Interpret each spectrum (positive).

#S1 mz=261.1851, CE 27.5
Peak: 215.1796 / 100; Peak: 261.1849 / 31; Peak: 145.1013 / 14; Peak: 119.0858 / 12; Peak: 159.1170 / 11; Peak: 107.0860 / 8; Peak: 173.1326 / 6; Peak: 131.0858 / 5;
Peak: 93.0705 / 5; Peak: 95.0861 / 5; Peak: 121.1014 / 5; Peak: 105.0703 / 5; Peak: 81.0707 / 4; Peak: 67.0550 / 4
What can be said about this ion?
Composition C17H25O2+; not identified further. Estimated probability 1.00.

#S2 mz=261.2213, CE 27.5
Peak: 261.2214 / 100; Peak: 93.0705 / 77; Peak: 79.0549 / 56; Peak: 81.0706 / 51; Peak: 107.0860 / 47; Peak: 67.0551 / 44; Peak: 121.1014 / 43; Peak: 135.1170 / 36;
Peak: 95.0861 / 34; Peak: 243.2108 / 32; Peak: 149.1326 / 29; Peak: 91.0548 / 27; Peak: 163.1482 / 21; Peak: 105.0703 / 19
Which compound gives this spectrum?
Assigned ions: 93.0705 C7H9+, 79.0549 C6H7+. Composition C18H29O+; not identified further. Estimated probability 1.00.

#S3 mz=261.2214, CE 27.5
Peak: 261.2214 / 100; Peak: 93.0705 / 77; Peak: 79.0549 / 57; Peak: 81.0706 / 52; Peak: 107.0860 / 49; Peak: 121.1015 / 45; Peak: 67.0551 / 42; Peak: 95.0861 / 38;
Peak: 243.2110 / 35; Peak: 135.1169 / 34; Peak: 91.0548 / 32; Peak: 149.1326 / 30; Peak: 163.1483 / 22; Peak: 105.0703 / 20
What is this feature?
Fragments: 107.0860 C8H11+, 93.0705 C7H9+, 81.0706 C6H9+, 79.0549 C6H7+. Composition C18H29O+; not identified further. Estimated probability 1.00.

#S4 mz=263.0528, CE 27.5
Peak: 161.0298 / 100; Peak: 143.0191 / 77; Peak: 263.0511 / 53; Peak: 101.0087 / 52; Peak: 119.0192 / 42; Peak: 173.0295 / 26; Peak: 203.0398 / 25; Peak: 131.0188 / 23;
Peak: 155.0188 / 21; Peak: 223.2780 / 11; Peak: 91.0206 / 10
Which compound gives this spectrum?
No confident match or formula.

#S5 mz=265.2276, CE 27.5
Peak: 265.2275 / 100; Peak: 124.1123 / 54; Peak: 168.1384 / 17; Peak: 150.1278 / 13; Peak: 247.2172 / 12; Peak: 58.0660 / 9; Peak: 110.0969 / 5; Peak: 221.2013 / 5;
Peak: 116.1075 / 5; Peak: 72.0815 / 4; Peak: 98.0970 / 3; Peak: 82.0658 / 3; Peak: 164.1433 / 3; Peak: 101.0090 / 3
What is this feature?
Composition C16H29N2O+; not identified further. Estimated probability 0.99.

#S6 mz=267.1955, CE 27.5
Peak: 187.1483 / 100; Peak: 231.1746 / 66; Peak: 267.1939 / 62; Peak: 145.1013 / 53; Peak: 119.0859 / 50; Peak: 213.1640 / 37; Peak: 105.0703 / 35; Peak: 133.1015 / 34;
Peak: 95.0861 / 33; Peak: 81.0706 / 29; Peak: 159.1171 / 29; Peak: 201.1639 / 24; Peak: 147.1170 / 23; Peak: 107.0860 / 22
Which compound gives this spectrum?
Not annotated.

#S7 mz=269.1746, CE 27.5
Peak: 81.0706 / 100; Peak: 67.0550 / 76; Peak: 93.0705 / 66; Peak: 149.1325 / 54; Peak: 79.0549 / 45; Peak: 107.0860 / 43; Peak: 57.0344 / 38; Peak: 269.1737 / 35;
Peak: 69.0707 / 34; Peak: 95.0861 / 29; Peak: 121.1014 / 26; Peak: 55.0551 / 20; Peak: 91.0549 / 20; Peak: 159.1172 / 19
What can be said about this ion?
Composition C15H25O4+; not identified further. Estimated probability 1.00.

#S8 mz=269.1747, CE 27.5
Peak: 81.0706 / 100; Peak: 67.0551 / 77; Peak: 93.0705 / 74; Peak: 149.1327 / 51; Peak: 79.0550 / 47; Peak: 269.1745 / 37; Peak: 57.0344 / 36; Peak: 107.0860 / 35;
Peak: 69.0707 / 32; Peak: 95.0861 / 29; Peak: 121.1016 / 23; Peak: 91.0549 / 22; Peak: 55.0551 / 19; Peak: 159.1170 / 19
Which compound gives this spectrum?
Composition C15H25O4+; not identified further. Estimated probability 1.00.

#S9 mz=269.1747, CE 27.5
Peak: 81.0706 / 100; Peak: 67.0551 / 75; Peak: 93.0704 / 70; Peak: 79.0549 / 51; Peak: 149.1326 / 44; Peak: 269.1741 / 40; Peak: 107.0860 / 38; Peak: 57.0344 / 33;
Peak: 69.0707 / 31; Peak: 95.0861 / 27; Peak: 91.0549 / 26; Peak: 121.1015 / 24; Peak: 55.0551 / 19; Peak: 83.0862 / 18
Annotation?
Assigned ions: 149.1326 C11H17+, 107.0860 C8H11+, 93.0704 C7H9+, 81.0706 C6H9+, 79.0549 C6H7+, 67.0551 C5H7+. Composition C15H25O4+; not identified further. Estimated probability 1.00.

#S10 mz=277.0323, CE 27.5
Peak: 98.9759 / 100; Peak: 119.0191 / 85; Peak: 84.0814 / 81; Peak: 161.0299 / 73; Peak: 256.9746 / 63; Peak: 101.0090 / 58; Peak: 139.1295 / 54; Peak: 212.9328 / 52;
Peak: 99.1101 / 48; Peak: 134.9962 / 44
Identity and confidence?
Unassigned.

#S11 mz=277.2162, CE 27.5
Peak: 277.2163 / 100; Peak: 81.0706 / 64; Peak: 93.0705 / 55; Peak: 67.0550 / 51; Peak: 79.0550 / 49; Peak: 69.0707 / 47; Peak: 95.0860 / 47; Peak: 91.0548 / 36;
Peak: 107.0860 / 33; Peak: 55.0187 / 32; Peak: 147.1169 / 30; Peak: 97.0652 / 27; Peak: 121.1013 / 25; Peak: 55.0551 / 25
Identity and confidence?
Composition C18H29O2+; not identified further. Estimated probability 1.00.

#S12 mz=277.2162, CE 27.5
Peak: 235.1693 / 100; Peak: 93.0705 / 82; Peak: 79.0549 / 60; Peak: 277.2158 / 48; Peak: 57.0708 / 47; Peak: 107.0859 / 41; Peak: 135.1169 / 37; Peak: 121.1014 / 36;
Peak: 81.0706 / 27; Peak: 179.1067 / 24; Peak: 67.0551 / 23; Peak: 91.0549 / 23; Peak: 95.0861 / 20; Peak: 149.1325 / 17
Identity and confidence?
Composition C18H29O2+; not identified further. Estimated probability 1.00.

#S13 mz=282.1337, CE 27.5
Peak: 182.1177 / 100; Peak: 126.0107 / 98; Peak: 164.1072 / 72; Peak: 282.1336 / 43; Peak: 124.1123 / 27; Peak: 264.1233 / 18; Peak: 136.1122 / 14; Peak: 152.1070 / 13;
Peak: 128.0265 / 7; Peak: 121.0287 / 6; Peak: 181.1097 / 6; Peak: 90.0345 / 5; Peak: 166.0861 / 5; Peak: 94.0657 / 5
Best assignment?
Fragment formulas: 182.1177 C10H16NO2+, 164.1072 C10H14NO+. Composition C14H20NO5+; not identified further. Estimated probability 0.99.

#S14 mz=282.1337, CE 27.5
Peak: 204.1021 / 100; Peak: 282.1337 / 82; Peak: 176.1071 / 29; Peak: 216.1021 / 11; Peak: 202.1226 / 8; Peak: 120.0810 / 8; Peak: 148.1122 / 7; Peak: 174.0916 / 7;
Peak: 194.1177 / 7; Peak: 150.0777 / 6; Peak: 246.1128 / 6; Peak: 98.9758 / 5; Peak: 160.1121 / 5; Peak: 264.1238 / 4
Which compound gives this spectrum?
Composition C14H20NO5+; not identified further. Estimated probability 1.00.

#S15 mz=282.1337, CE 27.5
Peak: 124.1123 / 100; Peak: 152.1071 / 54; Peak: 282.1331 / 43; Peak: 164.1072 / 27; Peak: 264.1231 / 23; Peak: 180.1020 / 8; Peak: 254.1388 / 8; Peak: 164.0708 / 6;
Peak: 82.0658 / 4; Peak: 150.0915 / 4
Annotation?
Fragment formulas: 264.1231 C14H18NO4+, 164.1072 C10H14NO+, 152.1071 C9H14NO+, 124.1123 C8H14N+. Composition C14H20NO5+; not identified further. Estimated probability 0.98.

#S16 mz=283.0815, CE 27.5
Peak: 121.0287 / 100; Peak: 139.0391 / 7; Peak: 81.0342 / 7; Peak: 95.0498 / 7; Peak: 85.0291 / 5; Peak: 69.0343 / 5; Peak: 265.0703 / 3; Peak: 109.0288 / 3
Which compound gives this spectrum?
Peaks explained: 139.0391 C7H7O3+, 121.0287 C7H5O2+, 95.0498 C6H7O+, 85.0291 C4H5O2+, 81.0342 C5H5O+, 69.0343 C4H5O+. Composition C13H15O7+; not identified further. Estimated probability 1.00.

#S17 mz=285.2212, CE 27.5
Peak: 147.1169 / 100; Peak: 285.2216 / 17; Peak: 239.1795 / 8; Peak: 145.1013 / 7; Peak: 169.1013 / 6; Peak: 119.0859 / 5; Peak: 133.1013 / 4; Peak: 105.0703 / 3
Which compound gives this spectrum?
Assigned ions: 239.1795 C18H23+, 169.1013 C13H13+, 147.1169 C11H15+, 145.1013 C11H13+. Composition C20H29O+; not identified further. Estimated probability 0.99.

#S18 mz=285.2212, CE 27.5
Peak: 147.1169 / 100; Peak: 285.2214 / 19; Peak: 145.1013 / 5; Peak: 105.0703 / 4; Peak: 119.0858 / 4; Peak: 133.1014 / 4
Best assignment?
Assigned ions: 147.1169 C11H15+, 145.1013 C11H13+, 105.0703 C8H9+. Composition C20H29O+; not identified further. Estimated probability 0.99.

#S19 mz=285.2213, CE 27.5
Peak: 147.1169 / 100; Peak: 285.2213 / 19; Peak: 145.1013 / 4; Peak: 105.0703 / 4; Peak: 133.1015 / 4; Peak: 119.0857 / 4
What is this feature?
Composition C20H29O+; not identified further. Estimated probability 0.99.

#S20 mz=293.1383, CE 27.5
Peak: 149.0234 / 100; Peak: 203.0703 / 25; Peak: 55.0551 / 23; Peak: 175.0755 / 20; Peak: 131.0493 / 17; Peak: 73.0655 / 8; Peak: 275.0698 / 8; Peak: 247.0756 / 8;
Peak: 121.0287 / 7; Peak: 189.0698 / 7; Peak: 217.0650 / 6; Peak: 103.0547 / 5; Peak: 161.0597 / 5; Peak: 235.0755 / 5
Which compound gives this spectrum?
Composition C16H21O5+; not identified further. Estimated probability 1.00.

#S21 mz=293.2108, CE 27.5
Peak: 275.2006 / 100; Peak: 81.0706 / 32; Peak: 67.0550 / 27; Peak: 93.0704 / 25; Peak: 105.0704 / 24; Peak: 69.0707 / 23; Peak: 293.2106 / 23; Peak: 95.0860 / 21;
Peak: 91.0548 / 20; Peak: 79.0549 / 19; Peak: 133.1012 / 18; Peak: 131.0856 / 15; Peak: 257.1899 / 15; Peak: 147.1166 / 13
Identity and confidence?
Composition C18H29O3+; not identified further. Estimated probability 1.00.

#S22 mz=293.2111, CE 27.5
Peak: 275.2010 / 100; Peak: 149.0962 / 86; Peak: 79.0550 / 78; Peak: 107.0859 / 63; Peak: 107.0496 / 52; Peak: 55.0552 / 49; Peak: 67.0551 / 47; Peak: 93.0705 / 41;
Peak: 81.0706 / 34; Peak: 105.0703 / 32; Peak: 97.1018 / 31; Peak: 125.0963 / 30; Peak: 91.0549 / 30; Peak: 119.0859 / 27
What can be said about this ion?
Main product ions: 275.2010 C18H27O2+, 149.0962 C10H13O+. Composition C18H29O3+; not identified further. Estimated probability 1.00.

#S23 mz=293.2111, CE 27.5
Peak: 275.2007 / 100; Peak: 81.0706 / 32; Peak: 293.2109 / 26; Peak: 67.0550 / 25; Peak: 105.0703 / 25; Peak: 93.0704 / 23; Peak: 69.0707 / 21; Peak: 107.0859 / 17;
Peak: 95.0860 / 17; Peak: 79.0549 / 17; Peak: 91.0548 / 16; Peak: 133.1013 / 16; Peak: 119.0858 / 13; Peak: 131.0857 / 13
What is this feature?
Main product ions: 275.2007 C18H27O2+, 105.0703 C8H9+, 93.0704 C7H9+, 81.0706 C6H9+, 69.0707 C5H9+, 67.0550 C5H7+. Ion C18H29O3+, likely [M+H]+ of C18H28O3; structure open. Estimated probability 0.82.

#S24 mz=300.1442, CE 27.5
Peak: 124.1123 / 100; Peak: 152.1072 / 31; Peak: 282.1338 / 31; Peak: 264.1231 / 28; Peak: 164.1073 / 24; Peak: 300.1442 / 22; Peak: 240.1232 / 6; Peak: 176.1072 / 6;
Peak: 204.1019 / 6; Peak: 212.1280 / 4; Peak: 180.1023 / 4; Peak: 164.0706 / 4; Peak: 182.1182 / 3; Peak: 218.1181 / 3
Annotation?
Ion C14H22NO6+, likely [M+H]+ of C14H21NO6; structure open. Estimated probability 0.82.

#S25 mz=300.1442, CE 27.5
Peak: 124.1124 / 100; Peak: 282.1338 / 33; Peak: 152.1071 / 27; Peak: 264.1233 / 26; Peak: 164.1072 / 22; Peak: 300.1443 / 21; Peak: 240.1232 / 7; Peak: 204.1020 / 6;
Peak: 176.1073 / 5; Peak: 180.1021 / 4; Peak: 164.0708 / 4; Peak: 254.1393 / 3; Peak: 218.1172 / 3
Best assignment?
Fragments: 282.1338 C14H20NO5+, 124.1124 C8H14N+. Ion C14H22NO6+, likely [M+H]+ of C14H21NO6; structure open. Estimated probability 0.82.

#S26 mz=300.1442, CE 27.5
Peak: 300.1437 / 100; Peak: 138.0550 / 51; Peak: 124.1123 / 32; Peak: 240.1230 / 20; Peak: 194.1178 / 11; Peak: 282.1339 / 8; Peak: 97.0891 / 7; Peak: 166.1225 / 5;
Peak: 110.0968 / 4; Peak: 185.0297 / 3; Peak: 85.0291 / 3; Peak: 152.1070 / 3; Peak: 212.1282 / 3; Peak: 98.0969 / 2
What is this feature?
Main product ions: 138.0550 C7H8NO2+, 124.1123 C8H14N+. Composition C14H22NO6+; not identified further. Estimated probability 0.99.

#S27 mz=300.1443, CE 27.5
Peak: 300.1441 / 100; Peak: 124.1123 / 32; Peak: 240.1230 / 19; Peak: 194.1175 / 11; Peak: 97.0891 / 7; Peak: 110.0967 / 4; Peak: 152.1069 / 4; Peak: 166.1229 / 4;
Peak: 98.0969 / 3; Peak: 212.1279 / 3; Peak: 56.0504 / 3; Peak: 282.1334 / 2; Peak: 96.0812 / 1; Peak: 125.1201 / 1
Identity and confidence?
Peaks explained: 240.1230 C12H18NO4+, 194.1175 C11H16NO2+, 166.1229 C10H16NO+, 152.1069 C9H14NO+, 124.1123 C8H14N+, 110.0967 C7H12N+. Composition C14H22NO6+; not identified further. Estimated probability 0.99.

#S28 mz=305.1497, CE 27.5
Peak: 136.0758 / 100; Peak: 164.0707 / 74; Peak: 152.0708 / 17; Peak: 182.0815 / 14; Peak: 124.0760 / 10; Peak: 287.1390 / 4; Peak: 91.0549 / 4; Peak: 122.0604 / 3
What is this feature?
Assigned ions: 164.0707 C9H10NO2+, 152.0708 C8H10NO2+, 136.0758 C8H10NO+. Composition C16H21N2O4+; not identified further. Class: Pyridines and derivatives. Estimated probability 1.00.

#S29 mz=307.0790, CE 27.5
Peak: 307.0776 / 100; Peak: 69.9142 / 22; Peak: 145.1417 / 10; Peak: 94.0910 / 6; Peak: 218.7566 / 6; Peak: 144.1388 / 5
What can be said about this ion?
Unassigned.

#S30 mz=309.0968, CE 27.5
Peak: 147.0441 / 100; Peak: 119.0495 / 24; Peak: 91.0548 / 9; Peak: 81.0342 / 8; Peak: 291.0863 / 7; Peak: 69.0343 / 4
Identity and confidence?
Composition C15H17O7+; not identified further. Class: Cinnamic acids and derivatives. Estimated probability 1.00.

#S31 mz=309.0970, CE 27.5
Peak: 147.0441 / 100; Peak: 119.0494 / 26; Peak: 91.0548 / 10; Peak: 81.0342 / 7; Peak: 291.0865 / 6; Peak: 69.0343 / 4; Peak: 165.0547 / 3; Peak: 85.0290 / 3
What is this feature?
Peaks explained: 147.0441 C9H7O2+, 119.0494 C8H7O+. Composition C15H17O7+; not identified further. Class: Cinnamic acids and derivatives. Estimated probability 1.00.

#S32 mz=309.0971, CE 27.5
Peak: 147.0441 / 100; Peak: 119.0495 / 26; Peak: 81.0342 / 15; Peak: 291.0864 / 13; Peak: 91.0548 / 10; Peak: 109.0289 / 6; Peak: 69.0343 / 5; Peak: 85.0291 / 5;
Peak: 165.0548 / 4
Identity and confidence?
Fragment formulas: 291.0864 C15H15O6+, 147.0441 C9H7O2+, 119.0495 C8H7O+, 81.0342 C5H5O+. Composition C15H17O7+; not identified further. Estimated probability 1.00.

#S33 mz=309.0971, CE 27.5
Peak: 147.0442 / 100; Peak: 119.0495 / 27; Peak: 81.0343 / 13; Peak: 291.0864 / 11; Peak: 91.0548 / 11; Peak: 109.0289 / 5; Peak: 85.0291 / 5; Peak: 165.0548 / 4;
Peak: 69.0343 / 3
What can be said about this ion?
Peaks explained: 147.0442 C9H7O2+, 119.0495 C8H7O+, 81.0343 C5H5O+. Composition C15H17O7+; not identified further. Estimated probability 1.00.

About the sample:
Source given for the study: Punica granatum
Acquired on: Q Exactive
Data set: Reference metabolome of Punica granatum, several tissues, redundant spectra removed
